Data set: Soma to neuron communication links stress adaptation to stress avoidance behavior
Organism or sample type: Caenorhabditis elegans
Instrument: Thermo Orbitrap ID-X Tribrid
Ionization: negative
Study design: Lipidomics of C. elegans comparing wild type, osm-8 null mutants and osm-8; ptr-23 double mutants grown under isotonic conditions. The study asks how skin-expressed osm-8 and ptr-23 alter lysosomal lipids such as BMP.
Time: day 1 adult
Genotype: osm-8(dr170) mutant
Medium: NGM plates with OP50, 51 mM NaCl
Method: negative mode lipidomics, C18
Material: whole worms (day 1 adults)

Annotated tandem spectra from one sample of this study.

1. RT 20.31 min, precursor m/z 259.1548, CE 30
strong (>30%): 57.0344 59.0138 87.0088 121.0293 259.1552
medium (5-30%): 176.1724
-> The ion is C13H23O5-.
Annotated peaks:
259.1552 = C13H23O5- (precursor)
121.0293 = C7H5O2- loss of C6H18O3
87.0088 = C3H3O3- loss of C10H20O2
59.0138 = C2H3O2-
57.0344 = C3H5O-

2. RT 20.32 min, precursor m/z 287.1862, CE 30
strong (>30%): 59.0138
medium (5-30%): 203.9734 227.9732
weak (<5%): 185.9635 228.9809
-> The ion is C15H27O5-. Another ion of the same compound would help confirm this.
Annotated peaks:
59.0138 = C2H3O2-

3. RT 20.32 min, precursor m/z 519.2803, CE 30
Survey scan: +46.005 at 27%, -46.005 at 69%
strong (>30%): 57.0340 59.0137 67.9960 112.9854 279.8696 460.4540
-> Unknown.

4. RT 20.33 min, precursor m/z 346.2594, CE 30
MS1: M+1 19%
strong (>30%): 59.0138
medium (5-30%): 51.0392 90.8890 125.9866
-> The ion is C18H36NO5-.
Annotated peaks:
59.0138 = C2H3O2-

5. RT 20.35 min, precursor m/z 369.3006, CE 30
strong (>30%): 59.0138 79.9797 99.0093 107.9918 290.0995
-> The ion is C22H41O4-.
Annotated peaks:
99.0093 = C4H3O3-
59.0138 = C2H3O2-
Structure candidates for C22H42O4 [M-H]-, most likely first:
4-octadecoxy-4-oxobutanoic acid, CCCCCCCCCCCCCCCCCCOC(=O)CCC(=O)O (26%)
4-(16-methylheptadecoxy)-4-oxobutanoic acid, CC(C)CCCCCCCCCCCCCCCOC(=O)CCC(=O)O (11%)
4-octadecan-9-yloxy-4-oxobutanoic acid, CCCCCCCCCC(CCCCCCCC)OC(=O)CCC(=O)O (10%)
none of these (53%)

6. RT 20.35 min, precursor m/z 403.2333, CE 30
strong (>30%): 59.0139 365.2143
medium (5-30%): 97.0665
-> The ion is C20H35O8-.
Annotated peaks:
97.0665 = C6H9O-
59.0139 = C2H3O2-

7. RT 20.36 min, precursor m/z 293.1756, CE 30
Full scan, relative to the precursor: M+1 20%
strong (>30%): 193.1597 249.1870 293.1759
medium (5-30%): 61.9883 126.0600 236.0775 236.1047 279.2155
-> The ion is C17H25O4-.
Annotated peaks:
293.1759 = C17H25O4- (precursor)
249.1870 = C16H25O2- loss of CO2
236.1047 = C13H16O4-•
193.1597 = C13H21O- loss of C4H4O3

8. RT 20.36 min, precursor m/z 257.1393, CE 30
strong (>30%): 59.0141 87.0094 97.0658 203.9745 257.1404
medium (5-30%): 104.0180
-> The ion is C13H21O5-.
Annotated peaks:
257.1404 = C13H21O5- (precursor)
97.0658 = C6H9O- loss of C7H12O4
87.0094 = C3H3O3- loss of C10H18O2
59.0141 = C2H3O2- loss of C11H18O3

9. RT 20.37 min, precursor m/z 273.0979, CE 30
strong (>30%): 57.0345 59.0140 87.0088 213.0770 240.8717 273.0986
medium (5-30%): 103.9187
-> The ion is C12H17O7-.
Annotated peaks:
273.0986 = C12H17O7- (precursor)
213.0770 = C10H13O5- loss of C2H4O2
87.0088 = C3H3O3- loss of C9H14O4
59.0140 = C2H3O2-
57.0345 = C3H5O-

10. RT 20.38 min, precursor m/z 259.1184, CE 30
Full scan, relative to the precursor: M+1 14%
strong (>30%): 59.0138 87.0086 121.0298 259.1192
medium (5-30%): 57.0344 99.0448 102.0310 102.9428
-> The ion is C12H19O6-.
Annotated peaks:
259.1192 = C12H19O6- (precursor)
121.0298 = C7H5O2- loss of C5H14O4
99.0448 = C5H7O2- loss of C7H12O4
87.0086 = C3H3O3- loss of C9H16O3
59.0138 = C2H3O2-
57.0344 = C3H5O-

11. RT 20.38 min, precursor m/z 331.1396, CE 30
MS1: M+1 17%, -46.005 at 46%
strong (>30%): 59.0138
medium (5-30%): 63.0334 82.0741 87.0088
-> The ion is C15H23O8-.
Annotated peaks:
87.0088 = C3H3O3-
59.0138 = C2H3O2-

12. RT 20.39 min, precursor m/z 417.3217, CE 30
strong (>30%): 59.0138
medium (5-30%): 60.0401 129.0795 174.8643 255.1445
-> The ion is C23H45O6-.
Annotated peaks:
59.0138 = C2H3O2-

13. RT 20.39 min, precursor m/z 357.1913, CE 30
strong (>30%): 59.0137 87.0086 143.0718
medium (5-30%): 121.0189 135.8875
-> The ion is C18H29O7-.
Annotated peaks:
143.0718 = C7H11O3-
87.0086 = C3H3O3-
59.0137 = C2H3O2-

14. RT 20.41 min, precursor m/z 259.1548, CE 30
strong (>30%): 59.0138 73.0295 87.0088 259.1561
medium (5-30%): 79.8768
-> The ion is C13H23O5-.
Annotated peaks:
259.1561 = C13H23O5- (precursor)
87.0088 = C3H3O3- loss of C10H20O2
73.0295 = C3H5O2- loss of C10H18O3
59.0138 = C2H3O2-

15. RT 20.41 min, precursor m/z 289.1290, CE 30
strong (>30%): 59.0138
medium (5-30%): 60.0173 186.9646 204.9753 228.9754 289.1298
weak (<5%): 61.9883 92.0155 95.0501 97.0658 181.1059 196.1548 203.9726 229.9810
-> The ion is C13H21O7-. Another ion of the same compound would help confirm this.
Annotated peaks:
289.1298 = C13H21O7- (precursor)
59.0138 = C2H3O2-

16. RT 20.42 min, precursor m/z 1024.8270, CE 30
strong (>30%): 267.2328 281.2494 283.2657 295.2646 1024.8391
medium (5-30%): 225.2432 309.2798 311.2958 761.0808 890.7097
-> Not annotated.

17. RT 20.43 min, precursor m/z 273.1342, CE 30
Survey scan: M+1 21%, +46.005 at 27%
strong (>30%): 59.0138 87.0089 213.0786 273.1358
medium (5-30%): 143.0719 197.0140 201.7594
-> The ion is C13H21O6-.
Annotated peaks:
273.1358 = C13H21O6- (precursor)
143.0719 = C7H11O3- loss of C6H10O3
87.0089 = C3H3O3- loss of C10H18O3
59.0138 = C2H3O2-

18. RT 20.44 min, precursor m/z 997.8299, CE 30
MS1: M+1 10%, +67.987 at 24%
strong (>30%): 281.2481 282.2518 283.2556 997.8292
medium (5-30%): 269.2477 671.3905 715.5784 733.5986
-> Unassigned.

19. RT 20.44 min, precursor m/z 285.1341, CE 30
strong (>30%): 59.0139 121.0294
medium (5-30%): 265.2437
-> The ion is C14H21O6-.
Annotated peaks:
121.0294 = C7H5O2- loss of C7H16O4
59.0139 = C2H3O2-

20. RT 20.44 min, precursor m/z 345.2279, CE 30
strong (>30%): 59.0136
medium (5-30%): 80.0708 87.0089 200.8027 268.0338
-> The ion is C18H33O6-.
Annotated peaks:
87.0089 = C3H3O3-
59.0136 = C2H3O2-

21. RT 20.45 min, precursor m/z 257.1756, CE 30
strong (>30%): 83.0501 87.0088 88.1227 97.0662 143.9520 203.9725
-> The ion is C14H25O4-.
Annotated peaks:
97.0662 = C6H9O- loss of C8H16O3
87.0088 = C3H3O3- loss of C11H22O
83.0501 = C5H7O- loss of C9H18O3
Structure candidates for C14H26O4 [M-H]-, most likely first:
CCCCCCCOC(=O)CCCCCC(=O)O (in silico) (6%)
6-octoxy-6-oxohexanoic acid, CCCCCCCCOC(=O)CCCCC(=O)O (5%)
Diisobutyl adipate, CC(C)COC(=O)CCCCC(=O)OCC(C)C (4%)
none of these (85%)

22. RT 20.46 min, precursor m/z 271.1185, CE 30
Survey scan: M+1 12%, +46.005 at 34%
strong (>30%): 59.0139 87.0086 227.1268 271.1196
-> The ion is C13H19O6-.
Annotated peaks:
271.1196 = C13H19O6- (precursor)
87.0086 = C3H3O3- loss of C10H16O3
59.0139 = C2H3O2-

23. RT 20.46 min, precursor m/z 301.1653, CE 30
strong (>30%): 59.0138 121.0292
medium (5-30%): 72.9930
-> The ion is C15H25O6-.
Annotated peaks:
121.0292 = C7H5O2- loss of C8H20O4
72.9930 = C2HO3-
59.0138 = C2H3O2-

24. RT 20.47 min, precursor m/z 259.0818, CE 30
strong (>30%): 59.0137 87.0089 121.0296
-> The ion is C11H15O7-.
Annotated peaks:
121.0296 = C7H5O2- loss of C4H10O5
87.0089 = C3H3O3- loss of C8H12O4
59.0137 = C2H3O2-

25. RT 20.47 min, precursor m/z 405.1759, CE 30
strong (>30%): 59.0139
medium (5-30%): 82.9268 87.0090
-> The ion is C18H29O10-.
Annotated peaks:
87.0090 = C3H3O3-
59.0139 = C2H3O2-

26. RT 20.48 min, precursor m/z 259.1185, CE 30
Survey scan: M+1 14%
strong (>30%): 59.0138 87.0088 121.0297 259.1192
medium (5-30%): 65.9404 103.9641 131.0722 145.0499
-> The ion is C12H19O6-.
Annotated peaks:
259.1192 = C12H19O6- (precursor)
145.0499 = C6H9O4- loss of C6H10O2
131.0722 = C6H11O3- loss of C6H8O3
121.0297 = C7H5O2- loss of C5H14O4
87.0088 = C3H3O3- loss of C9H16O3
59.0138 = C2H3O2-

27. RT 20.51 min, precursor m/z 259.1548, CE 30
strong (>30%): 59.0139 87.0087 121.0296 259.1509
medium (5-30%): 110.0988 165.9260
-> The ion is C13H23O5-.
Annotated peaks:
121.0296 = C7H5O2- loss of C6H18O3
87.0087 = C3H3O3- loss of C10H20O2
59.0139 = C2H3O2-

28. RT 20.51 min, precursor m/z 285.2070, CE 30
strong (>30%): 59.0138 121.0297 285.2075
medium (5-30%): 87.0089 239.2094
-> The ion is C16H29O4-.
Annotated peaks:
285.2075 = C16H29O4- (precursor)
121.0297 = C7H5O2- loss of C9H24O2
87.0089 = C3H3O3- loss of C13H26O
59.0138 = C2H3O2-

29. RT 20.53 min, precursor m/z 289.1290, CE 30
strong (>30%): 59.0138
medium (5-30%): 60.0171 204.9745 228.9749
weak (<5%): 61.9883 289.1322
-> The ion is C13H21O7-. Another ion of the same compound would help confirm this.
Annotated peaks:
289.1322 = C13H21O7- (precursor)
59.0138 = C2H3O2-

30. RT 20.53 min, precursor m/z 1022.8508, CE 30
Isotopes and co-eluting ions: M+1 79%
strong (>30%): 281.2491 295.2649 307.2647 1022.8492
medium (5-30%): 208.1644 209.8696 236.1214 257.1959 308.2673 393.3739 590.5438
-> Not annotated.

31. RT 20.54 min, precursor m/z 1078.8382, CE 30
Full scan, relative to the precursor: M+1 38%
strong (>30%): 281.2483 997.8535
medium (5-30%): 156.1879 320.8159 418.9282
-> No annotation.

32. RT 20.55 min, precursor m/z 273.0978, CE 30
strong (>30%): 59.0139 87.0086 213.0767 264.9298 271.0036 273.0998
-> The ion is C12H17O7-.
Annotated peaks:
273.0998 = C12H17O7- (precursor)
213.0767 = C10H13O5- loss of C2H4O2
87.0086 = C3H3O3- loss of C9H14O4
59.0139 = C2H3O2-

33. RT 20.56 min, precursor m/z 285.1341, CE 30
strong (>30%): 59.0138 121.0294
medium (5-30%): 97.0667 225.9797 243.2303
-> The ion is C14H21O6-.
Annotated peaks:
121.0294 = C7H5O2- loss of C7H16O4
97.0667 = C6H9O- loss of C8H12O5
59.0138 = C2H3O2-
